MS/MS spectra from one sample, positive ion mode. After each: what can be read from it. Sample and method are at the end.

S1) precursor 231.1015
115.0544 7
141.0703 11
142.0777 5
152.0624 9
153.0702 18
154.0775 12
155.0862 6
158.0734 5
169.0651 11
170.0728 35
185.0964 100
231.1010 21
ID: C14H15O3+; most likely C14H14O3 as [M+H]+. No structure assigned. Estimated probability 0.98. Retention time: 0.4 min.
Fragment ions: 115.0544 = C9H7+; 141.0703 = C11H9+ (C3H6O3 lost); 153.0702 = C12H9+ (C2H6O3 lost); 155.0862 = C12H11+ (C2H4O3 lost); 169.0651 = C12H9O+ (C2H6O2 lost); 185.0964 = C13H13O+ (CH2O2 lost); 231.1010 = precursor

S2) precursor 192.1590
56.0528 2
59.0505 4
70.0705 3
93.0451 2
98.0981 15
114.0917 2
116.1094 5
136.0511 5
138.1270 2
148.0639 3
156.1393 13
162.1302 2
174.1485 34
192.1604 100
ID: Putatively Triisopropanolamine (C9H21NO3, [M+H]+): CC(O)CN(CC(C)O)CC(C)O. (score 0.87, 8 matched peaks). Retention time: 0.5 min.
Fragment ions: 59.0505 = C3H7O+; 114.0917 = C6H12NO+ (C3H10O2 lost); 138.1270 = C9H16N+ (3 H2O lost); 156.1393 = C9H18NO+ (2 H2O lost); 174.1485 = C9H20NO2+ (H2O lost); 192.1604 = precursor

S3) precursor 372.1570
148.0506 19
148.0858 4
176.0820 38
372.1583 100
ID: Level 2: Trazodone | C19H22ClN5O | [M+H]+ | O=c1n(CCCN2CCN(c3cccc(Cl)c3)CC2)nc2ccccn12. Retention time: 0.6 min.
Fragment ions: 148.0506 = C7H6N3O+ from *Cn1nc2ccccn2c1=O; 176.0820 = C9H10N3O+ from *CCCn1nc2ccccn2c1=O; 372.1583 = precursor

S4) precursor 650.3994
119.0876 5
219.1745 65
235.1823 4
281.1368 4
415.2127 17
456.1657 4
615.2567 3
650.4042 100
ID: Not annotated. Retention time: 0.7 min.

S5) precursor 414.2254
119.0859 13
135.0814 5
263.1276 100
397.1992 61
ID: C24H32NO5+; most likely C24H28O5 as [M+NH4]+. No structure assigned. Estimated probability 0.97. Retention time: 1.1 min.
Fragment ions: 119.0859 = C9H11+; 135.0814 = C9H11O+; 263.1276 = C15H19O4+; 397.1992 = C24H29O5+ (NH3 lost)

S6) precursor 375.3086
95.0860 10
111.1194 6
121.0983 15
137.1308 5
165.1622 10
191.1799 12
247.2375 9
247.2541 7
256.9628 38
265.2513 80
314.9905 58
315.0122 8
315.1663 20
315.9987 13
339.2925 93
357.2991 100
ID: Composition C21H43O5+; not identified further. Another ion of the same compound would help confirm this. Estimated probability 0.90. Retention time: 1.3 min.
Fragment ions: 95.0860 = C7H11+; 191.1799 = C14H23+; 265.2513 = C18H33O+; 339.2925 = C21H39O3+ (2 H2O lost); 357.2991 = C21H41O4+ (H2O lost)

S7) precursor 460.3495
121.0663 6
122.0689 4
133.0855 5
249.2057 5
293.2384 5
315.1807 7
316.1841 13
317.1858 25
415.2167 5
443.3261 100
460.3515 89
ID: Composition C27H46N3O3+; not identified further. Estimated probability 0.93. Retention time: 1.6 min.
Fragment ions: 121.0663 = C8H9O+; 317.1858 = C18H25N2O3+; 443.3261 = C27H43N2O3+ (NH3 lost); 460.3515 = precursor

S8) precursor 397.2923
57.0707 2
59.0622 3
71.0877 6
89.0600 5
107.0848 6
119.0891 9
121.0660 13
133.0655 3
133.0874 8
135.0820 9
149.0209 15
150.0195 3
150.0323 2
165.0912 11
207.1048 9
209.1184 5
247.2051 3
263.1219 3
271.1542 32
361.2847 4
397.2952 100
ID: C23H41O5+; most likely C23H40O5 as [M+H]+. No structure assigned. Estimated probability 0.97. Retention time: 1.6 min.
Chance of each structure for C23H40O5 [M+H]+: 0.30 CCCCCCC(C)(C)c1ccc(OCCOCCOCCOCCO)cc1; 0.20 nonoxynol 4, CCCCCCCCCc1ccc(OCCOCCOCCOCCO)cc1; 0.03 CC(C)CCCCCCc1ccc(OCCOCCOCCOCCO)cc1; 0.47 none of these
Fragment ions: 57.0707 = C4H9+; 107.0848 = C8H11+; 121.0660 = C8H9O+; 133.0655 = C9H9O+; 135.0820 = C9H11O+; 165.0912 = C10H13O2+; 209.1184 = C12H17O3+; 247.2051 = C17H27O+; 271.1542 = C14H23O5+; 397.2952 = precursor

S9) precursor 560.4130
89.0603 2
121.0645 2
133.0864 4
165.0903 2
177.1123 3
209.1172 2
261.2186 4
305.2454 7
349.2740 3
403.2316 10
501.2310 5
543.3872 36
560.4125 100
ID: C30H58NO8+; most likely C30H54O8 as [M+NH4]+. No structure assigned. Estimated probability 0.95. Retention time: 1.8 min.
Chance of each structure for C30H54O8 [M+NH4]+: 0.11 CCCCCCCCCCc1ccc(OCCOCCOCCOCCOCCOCCOCCO)cc1 (in silico); 0.04 CCCCCCCC(C)(C)c1ccc(OCCOCCOCCOCCOCCOCCOCCO)cc1 (in silico); 0.85 none of these
Fragment ions: 121.0645 = C8H9O+; 165.0903 = C10H13O2+; 209.1172 = C12H17O3+; 403.2316 = C20H35O8+; 543.3872 = C30H55O8+ (NH3 lost); 560.4125 = precursor

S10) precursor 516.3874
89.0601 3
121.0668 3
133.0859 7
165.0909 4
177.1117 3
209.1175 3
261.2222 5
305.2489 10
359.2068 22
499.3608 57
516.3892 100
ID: C28H54NO7+; most likely C28H50O7 as [M+NH4]+. No structure assigned. Estimated probability 0.95. Retention time: 1.8 min.
Chance of each structure for C28H50O7 [M+NH4]+: 0.08 CCCCCCCCCCc1ccc(OCCOCCOCCOCCOCCOCCO)cc1; 0.03 CCCCCCCC(C)(C)c1ccc(OCCOCCOCCOCCOCCOCCO)cc1 (in silico); 0.89 none of these
Fragment ions: 165.0909 = C10H13O2+; 209.1175 = C12H17O3+; 261.2222 = C18H29O+; 359.2068 = C18H31O7+; 499.3608 = C28H51O7+ (NH3 lost); 516.3892 = precursor

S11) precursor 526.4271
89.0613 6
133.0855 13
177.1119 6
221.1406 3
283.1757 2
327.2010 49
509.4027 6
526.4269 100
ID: Formula only (level 4): ion C34H56NO3+; adduct uncertain. Retention time: 2.0 min.
Fragment ions: 509.4027 = C34H53O3+ (NH3 lost); 526.4269 = precursor

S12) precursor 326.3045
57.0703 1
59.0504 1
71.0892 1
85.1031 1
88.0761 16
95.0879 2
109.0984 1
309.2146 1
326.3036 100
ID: Composition C20H40NO2+; not identified further. Estimated probability 1.00. Retention time: 3.1 min.
Fragment ions: 57.0703 = C4H9+; 59.0504 = C3H7O+; 88.0761 = C4H10NO+; 326.3036 = precursor

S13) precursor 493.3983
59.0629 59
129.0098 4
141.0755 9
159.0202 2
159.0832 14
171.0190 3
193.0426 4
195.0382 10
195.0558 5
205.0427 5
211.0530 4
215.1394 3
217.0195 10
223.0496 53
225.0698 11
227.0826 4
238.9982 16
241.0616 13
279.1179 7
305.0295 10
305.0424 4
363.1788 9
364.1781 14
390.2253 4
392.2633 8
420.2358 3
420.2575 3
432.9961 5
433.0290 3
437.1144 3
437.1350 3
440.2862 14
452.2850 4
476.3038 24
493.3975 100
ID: No annotation. Retention time: 4.6 min.

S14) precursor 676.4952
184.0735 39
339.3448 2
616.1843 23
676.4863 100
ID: C36H71NO8P+; most likely C36H70NO8P as [M+H]+. No structure assigned. Likely class: Glycerophospholipids. Estimated probability 0.97. Retention time: 4.8 min.
Fragment ions: 184.0735 = C5H15NO4P+; 676.4863 = precursor

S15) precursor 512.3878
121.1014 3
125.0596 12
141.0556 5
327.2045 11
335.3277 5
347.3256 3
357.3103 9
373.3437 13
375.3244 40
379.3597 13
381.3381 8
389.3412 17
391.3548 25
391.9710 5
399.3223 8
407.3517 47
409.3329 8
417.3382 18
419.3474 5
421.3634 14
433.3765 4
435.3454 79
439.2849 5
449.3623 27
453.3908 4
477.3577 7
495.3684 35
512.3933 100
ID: C29H54NO6+; most likely C29H50O6 as [M+NH4]+. No structure assigned. Estimated probability 0.95. Retention time: 5.0 min.
Fragment ions: 121.1014 = C9H13+; 125.0596 = C7H9O2+; 141.0556 = C7H9O3+; 375.3244 = C25H43O2+; 379.3597 = C25H47O2+; 381.3381 = C24H45O3+; 389.3412 = C26H45O2+; 391.3548 = C26H47O2+; 407.3517 = C26H47O3+; 409.3329 = C25H45O4+; 417.3382 = C27H45O3+ (C2H9NO3 lost); 435.3454 = C27H47O4+ (C2H7NO2 lost); 449.3623 = C28H49O4+ (CH5NO2 lost); 477.3577 = C29H49O5+ (H2O + NH3 lost); 495.3684 = C29H51O6+ (NH3 lost); 512.3933 = precursor

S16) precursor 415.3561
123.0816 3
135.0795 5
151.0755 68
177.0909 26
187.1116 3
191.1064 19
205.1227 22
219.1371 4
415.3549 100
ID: Composition C28H47O2+; not identified further. Estimated probability 0.99. Retention time: 5.1 min.
Chance of each structure for C28H46O2 [M+H]+: 0.15 CC(C)=CCCC(C)CCCC(C)CCCC1(C)CCc2cc(O)c(C)c(C)c2O1; 0.07 CC(C)=CCCC(C)CCCC(C)CCCC1(C)CCc2c(C)c(O)cc(C)c2O1; 0.78 none of these
Fragment ions: 123.0816 = C8H11O+; 135.0795 = C9H11O+; 151.0755 = C9H11O2+; 177.0909 = C11H13O2+; 187.1116 = C13H15O+; 191.1064 = C12H15O2+; 205.1227 = C13H17O2+; 219.1371 = C14H19O2+; 415.3549 = precursor

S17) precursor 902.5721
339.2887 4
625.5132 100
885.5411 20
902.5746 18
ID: Composition C47H85NO13P+; not identified further. Estimated probability 1.00. Retention time: 5.4 min.
Fragment ions: 339.2887 = C21H39O3+; 902.5746 = precursor

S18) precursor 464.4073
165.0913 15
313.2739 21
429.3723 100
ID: Tentative composition C29H54NO3+. Another ion of the same compound would help confirm this. Estimated probability 0.79. Retention time: 5.6 min.
Fragment ions: 165.0913 = C10H13O2+; 313.2739 = C19H37O3+; 429.3723 = C29H49O2+ (H2O + NH3 lost)

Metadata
Sample origin: Homo sapiens
Sample: material: fasted plasma; method: positive mode QTOF; clinical group: bipolar disorder (type I)
Dataset: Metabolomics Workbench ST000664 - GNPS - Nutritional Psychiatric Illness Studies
